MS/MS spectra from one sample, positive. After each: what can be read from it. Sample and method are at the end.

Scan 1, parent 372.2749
LARGE [above 20% of base peak] at m/z 183.1010 [C10H15O3+].
MEDIUM [5-20%] at m/z 113.1321 [C8H17+] 137.0968 [C9H13O+] 164.1072 [C10H14NO+] 165.0918 [C10H13O2+] 184.1055 201.1108 [C10H17O4+] 245.2248 [C18H29+] 263.2346 [C18H31O+] 295.2257 [C18H31O3+ loss of C2H7NO2] 355.2458 [C20H35O5+ loss of NH3].
SMALL [below 5%] at m/z 109.0996 [C8H13+] 225.1112 243.1210 [C12H19O5+] 313.2335.
Interpretation: Formula only (level 4): ion C20H38NO5+; adduct uncertain. It comes off at 6.4 min.

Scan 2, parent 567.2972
LARGE [above 20% of base peak] at m/z 131.0483 [C9H7O+] 299.1998 [C20H27O2+].
MEDIUM [5-20%] at m/z 88.0751 103.0543 [C8H7+] 107.0483 [C7H7O+] 132.0519 133.1011 [C10H13+] 175.1482 [C13H19+] 193.1578 [C13H21O+] 219.1378 [C14H19O2+] 253.1948 [C19H25+] 271.2040 [C19H27O+] 281.1888 [C20H25O+] 289.2119 300.2048 317.2094 [C20H29O3+] 419.2555 [C28H35O3+] 447.2510 [C29H35O4+].
Interpretation: Ion C33H43O8+, likely [M+H]+ of C33H42O8; structure open. It comes off at 6.5 min.

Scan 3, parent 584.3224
LARGE [above 20% of base peak] at m/z 131.0491 [C9H7O+] 281.1893 [C20H25O+] 299.1992 [C20H27O2+].
MEDIUM [5-20%] at m/z 107.0480 [C7H7O+] 132.0530 133.1020 [C10H13+] 175.1478 [C13H19+] 193.1575 [C13H21O+] 219.1375 [C14H19O2+] 225.1642 [C17H21+] 253.1948 [C19H25+] 271.2043 [C19H27O+] 300.2026 317.2067 [C20H29O3+] 419.2547 [C28H35O3+] 447.2498 [C29H35O4+].
SMALL [below 5%] at m/z 163.1119 [C11H15O+] 211.1473 [C16H19+].
Interpretation: Ion C33H46NO8+, likely [M+NH4]+ of C33H42O8; structure open. It comes off at 6.4 min.

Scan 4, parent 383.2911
LARGE [above 20% of base peak] at m/z 176.1071 [C11H14NO+] 194.1175 [C11H16NO2+] 212.1285 [C11H18NO3+].
MEDIUM [5-20%] at m/z 149.0947 [C10H13O+] 167.1072 [C10H15O2+] 195.1209 213.1312 254.1386 [C13H20NO4+] 324.2528 [C19H34NO3+ loss of C2H5NO] 366.2643 [C21H36NO4+ loss of NH3].
SMALL [below 5%] at m/z 121.1014 134.0956 148.1113 [C10H14N+].
Interpretation: Best ion formula, uncertain: C21H39N2O4+. It comes off at 6.5 min.

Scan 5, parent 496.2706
LARGE [above 20% of base peak] at m/z 159.0804 [C11H11O+] 215.1062 [C14H15O2+] 279.1737 [C20H23O+] 297.1844 [C20H25O2+] 298.1871.
MEDIUM [5-20%] at m/z 105.0330 [C7H5O+] 185.0952 [C13H13O+] 201.0909 [C13H13O2+] 209.1323 [C16H17+] 216.1093 223.1479 [C17H19+] 227.1058 [C15H15O2+] 241.1221 [C16H17O2+] 251.1788 [C19H23+] 269.1897 [C19H25O+] 280.1782 315.1961 [C20H27O3+] 357.2054 [C22H29O4+].
Interpretation: Ion C29H38NO6+, likely [M+NH4]+ of C29H34O6; structure open. Class: Prenol lipids. It comes off at 6.5 min.

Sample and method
Organism: Euphorbia weberbaueri
Acquired on: Maxis II q-TOF
Preparation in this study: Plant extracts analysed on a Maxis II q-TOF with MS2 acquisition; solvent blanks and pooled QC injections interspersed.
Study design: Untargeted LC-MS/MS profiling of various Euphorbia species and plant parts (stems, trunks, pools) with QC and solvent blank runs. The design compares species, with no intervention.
Data set: Various plant parts
Keywords: Euphorbia, LC-MS
Repository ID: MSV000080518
